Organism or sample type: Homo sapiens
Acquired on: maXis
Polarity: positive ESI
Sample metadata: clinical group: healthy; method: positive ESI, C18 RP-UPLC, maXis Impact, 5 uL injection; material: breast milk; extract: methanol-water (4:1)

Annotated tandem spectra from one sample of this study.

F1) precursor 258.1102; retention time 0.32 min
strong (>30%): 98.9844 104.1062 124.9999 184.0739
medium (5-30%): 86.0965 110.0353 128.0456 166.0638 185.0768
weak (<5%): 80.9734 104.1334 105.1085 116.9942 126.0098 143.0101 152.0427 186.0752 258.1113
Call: Glycero-3-phosphocholine, C8H20NO6P, [M+H]+, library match (level 2). SMILES C[N+](C)(C)CCOP(=O)([O-])OCC(O)CO The isomer LPE O-3:0 (CCCOCC(O)COP(=O)(O)OCCN) fits about as well.
Peaks: m/z 86.0965 C5H12N+ (loss of C3H9O6P) | m/z 98.9844 H4O4P+ (loss of C8H17NO2) | m/z 104.1062 C5H14NO+ (loss of C3H7O5P) | m/z 124.9999 C2H6O4P+ (loss of C6H15NO2) | m/z 184.0739 C5H15NO4P+ (loss of C3H6O2) | m/z 258.1113 precursor

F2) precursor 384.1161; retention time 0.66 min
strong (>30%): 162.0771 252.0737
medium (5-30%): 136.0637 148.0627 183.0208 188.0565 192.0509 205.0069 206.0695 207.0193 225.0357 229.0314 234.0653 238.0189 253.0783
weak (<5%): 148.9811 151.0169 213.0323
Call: C14H17N5O8, [M+H]+: S-N6-succinyladenosine or an isomer (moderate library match). O=C(O)CC(Nc1ncnc2c1ncn2C1OC(CO)C(O)C1O)C(=O)O.
Peaks: m/z 162.0771 C7H8N5+ | m/z 188.0565 C8H6N5O+ (loss of C6H12O7) | m/z 206.0695 C10H10N2O3+•

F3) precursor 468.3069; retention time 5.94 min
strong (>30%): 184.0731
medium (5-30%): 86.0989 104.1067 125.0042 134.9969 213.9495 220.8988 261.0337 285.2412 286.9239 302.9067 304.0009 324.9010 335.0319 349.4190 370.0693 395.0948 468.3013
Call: lysophosphatidylcholine; LPC 14:0; C22H46NO7P; [M+H]+. The spectrum gives chain length, not branching or attachment site.
Peaks: m/z 104.1067 C5H14NO+ | m/z 184.0731 C5H15NO4P+ | m/z 285.2412 C17H33O3+ (loss of C5H14NO4P)

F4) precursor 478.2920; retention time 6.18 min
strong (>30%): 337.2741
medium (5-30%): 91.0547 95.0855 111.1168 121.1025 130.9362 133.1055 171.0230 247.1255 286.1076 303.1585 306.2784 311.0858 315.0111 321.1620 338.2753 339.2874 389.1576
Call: Level 3: LPE 18:2 | C23H44NO7P | [M+H]+. The chain is known only by its carbons and double bonds.
Peaks: m/z 91.0547 C7H7+ | m/z 95.0855 C7H11+ | m/z 111.1168 C8H15+ | m/z 306.2784 C20H36NO+ (loss of C3H9O6P) | m/z 337.2741 C21H37O3+ (loss of C2H8NO4P) | m/z 339.2874 C21H39O3+ (loss of C2H6NO4P)

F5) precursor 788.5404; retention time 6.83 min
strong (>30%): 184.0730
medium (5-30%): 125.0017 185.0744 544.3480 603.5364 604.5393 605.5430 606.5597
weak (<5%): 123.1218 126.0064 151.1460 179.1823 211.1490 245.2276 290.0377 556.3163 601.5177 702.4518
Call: C42H79NO10P+; most likely C42H78NO10P as [M+H]+. No structure assigned. Class: Glycerophospholipids. Confidence 0.92.
Peaks: m/z 184.0730 C5H15NO4P+ | m/z 603.5364 C39H71O4+ (loss of C3H8NO6P) | m/z 604.5393 C35H75NO4P+ (loss of C7H4O6)

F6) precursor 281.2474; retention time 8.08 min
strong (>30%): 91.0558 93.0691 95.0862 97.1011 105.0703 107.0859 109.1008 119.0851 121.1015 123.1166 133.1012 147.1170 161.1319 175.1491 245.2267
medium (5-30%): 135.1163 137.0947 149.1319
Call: Composition C18H33O2+; not identified further. Confidence 1.00.
Peaks: m/z 93.0691 C7H9+ (loss of C11H24O2) | m/z 95.0862 C7H11+ (loss of C11H22O2) | m/z 97.1011 C7H13+ (loss of C11H20O2) | m/z 105.0703 C8H9+ (loss of C10H24O2) | m/z 107.0859 C8H11+ (loss of C10H22O2) | m/z 109.1008 C8H13+ (loss of C10H20O2) | m/z 119.0851 C9H11+ (loss of C9H22O2) | m/z 121.1015 C9H13+ (loss of C9H20O2) | m/z 123.1166 C9H15+ (loss of C9H18O2) | m/z 133.1012 C10H13+ (loss of C8H20O2) | m/z 135.1163 C10H15+ (loss of C8H18O2) | m/z 147.1170 C11H15+ (loss of C7H18O2) | m/z 149.1319 C11H17+ (loss of C7H16O2) | m/z 245.2267 C18H29+ (loss of 2 H2O)

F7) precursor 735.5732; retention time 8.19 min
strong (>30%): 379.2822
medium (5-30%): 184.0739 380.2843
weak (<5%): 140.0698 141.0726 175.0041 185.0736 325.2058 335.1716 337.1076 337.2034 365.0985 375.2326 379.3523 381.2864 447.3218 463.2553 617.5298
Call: Composition C42H80NaO8+; not identified further. Confidence 0.95.
Peaks: m/z 184.0739 C9H12O4+•

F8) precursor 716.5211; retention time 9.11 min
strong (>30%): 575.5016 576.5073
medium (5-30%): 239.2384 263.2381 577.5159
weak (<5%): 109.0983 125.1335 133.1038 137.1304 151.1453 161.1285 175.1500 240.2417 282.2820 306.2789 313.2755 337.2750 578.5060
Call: Lipid: PE 34:2 (C39H74NO8P, [M+H]+).
Peaks: m/z 263.2381 C18H31O+ | m/z 306.2789 C20H36NO+ | m/z 337.2750 C21H37O3+ | m/z 575.5016 C37H67O4+ (loss of C2H8NO4P) | m/z 577.5159 C37H69O4+ (loss of C2H6NO4P)

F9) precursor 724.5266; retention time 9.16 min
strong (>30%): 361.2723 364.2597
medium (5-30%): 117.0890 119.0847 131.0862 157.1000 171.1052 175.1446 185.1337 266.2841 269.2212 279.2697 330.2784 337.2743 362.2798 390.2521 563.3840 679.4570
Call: Composition C41H75NO7P+; not identified further. Class: Glycerophospholipids. Confidence 0.99.
Peaks: m/z 119.0847 C9H11+ | m/z 131.0862 C10H11+ | m/z 266.2841 C18H36N+ | m/z 330.2784 C22H36NO+ | m/z 337.2743 C21H37O3+ | m/z 361.2723 C23H37O3+ | m/z 362.2798 C19H41NO3P+ | m/z 364.2597 C18H39NO4P+ | m/z 563.3840 C33H56O5P+ (loss of C8H19NO2)

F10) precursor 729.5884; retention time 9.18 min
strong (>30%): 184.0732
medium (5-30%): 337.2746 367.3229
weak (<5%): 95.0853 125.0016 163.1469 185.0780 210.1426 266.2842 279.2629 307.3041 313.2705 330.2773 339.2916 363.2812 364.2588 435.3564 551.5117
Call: Level 3: SM 36:2;O2 | C41H81N2O6P | [M+H]+.
Peaks: m/z 184.0732 C5H15NO4P+ | m/z 337.2746 C21H37O3+

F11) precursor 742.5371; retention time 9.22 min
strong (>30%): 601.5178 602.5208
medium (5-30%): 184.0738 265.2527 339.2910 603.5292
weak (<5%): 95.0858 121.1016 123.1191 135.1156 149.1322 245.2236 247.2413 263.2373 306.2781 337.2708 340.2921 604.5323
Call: Composition C41H77NO8P+; not identified further. Confidence 1.00.
Peaks: m/z 95.0858 C7H11+ | m/z 184.0738 C5H15NO4P+ | m/z 247.2413 C18H31+ | m/z 263.2373 C18H31O+ | m/z 265.2527 C18H33O+ | m/z 306.2781 C20H36NO+ | m/z 601.5178 C39H69O4+ (loss of C2H8NO4P)

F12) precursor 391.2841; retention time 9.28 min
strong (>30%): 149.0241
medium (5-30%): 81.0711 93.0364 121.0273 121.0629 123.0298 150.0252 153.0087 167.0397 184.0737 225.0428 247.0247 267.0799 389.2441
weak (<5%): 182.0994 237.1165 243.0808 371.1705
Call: C24H39O4+; most likely C24H38O4 as [M+H]+. No structure assigned. Confidence 0.93.
Peaks: m/z 149.0241 C8H5O3+ | m/z 184.0737 C9H12O4+•
Structure candidates for C24H38O4 [M+H]+, most likely first: 0.07 2-O-octan-3-yl 1-O-octyl benzene-1,2-dicarboxylate, CCCCCCCCOC(=O)c1ccccc1C(=O)OC(CC)CCCCC | 0.05 Dioctyl Phthalate, CCCCCCCCOC(=O)c1ccccc1C(=O)OCCCCCCCC | 0.04 Di-n-2-propylpentylphthalate, CCCC(CCC)COC(=O)c1ccccc1C(=O)OCC(CCC)CCC | 0.03 1-O-pentyl 2-O-undecyl benzene-1,2-dicarboxylate, CCCCCCCCCCCOC(=O)c1ccccc1C(=O)OCCCCC (in silico) | 0.81 not listed

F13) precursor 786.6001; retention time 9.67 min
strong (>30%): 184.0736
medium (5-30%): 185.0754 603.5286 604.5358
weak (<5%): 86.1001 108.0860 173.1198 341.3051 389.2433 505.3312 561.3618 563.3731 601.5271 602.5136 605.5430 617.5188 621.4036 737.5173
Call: phosphatidylcholine; PC 36:2; C44H84NO8P; [M+H]+.
Peaks: m/z 184.0736 C5H15NO4P+

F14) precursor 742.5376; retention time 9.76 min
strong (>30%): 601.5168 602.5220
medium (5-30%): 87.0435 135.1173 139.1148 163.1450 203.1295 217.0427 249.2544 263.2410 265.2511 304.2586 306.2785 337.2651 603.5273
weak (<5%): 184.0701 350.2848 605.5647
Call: Lipid: PE 36:3 (C41H76NO8P, [M+H]+).
Peaks: m/z 87.0435 C4H7O2+ | m/z 135.1173 C10H15+ | m/z 265.2511 C18H33O+ | m/z 306.2785 C20H36NO+ | m/z 350.2848 C25H36N+ | m/z 601.5168 C39H69O4+ (loss of C2H8NO4P)

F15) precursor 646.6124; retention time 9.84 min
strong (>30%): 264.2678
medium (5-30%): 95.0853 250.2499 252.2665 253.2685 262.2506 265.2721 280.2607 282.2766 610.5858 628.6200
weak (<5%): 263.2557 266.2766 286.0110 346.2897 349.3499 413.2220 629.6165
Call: ceramide; Cer 18:1;O2/24:2; C42H79NO3; [M+H]+.
Peaks: m/z 95.0853 C7H11+ | m/z 264.2678 C18H34N+

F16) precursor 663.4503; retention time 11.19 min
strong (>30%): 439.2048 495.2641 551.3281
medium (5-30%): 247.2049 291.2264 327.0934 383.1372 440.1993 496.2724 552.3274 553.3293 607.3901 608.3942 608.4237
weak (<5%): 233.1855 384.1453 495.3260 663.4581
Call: Level 2: Tris(2,4-di-tert-butylphenyl)phosphate | C42H63O4P | [M+H]+ | CC(C)(C)c1ccc(OP(=O)(Oc2ccc(C(C)(C)C)cc2C(C)(C)C)Oc2ccc(C(C)(C)C)cc2C(C)(C)C)c(C(C)(C)C)c1.
Peaks: m/z 439.2048 C26H32O4P+ | m/z 495.2641 C30H40O4P+ (loss of C12H24) | m/z 496.2724 C30H41O4P+• | m/z 551.3281 C34H48O4P+ (loss of C8H16) | m/z 607.3901 C38H56O4P+ (loss of C4H8) | m/z 663.4581 precursor
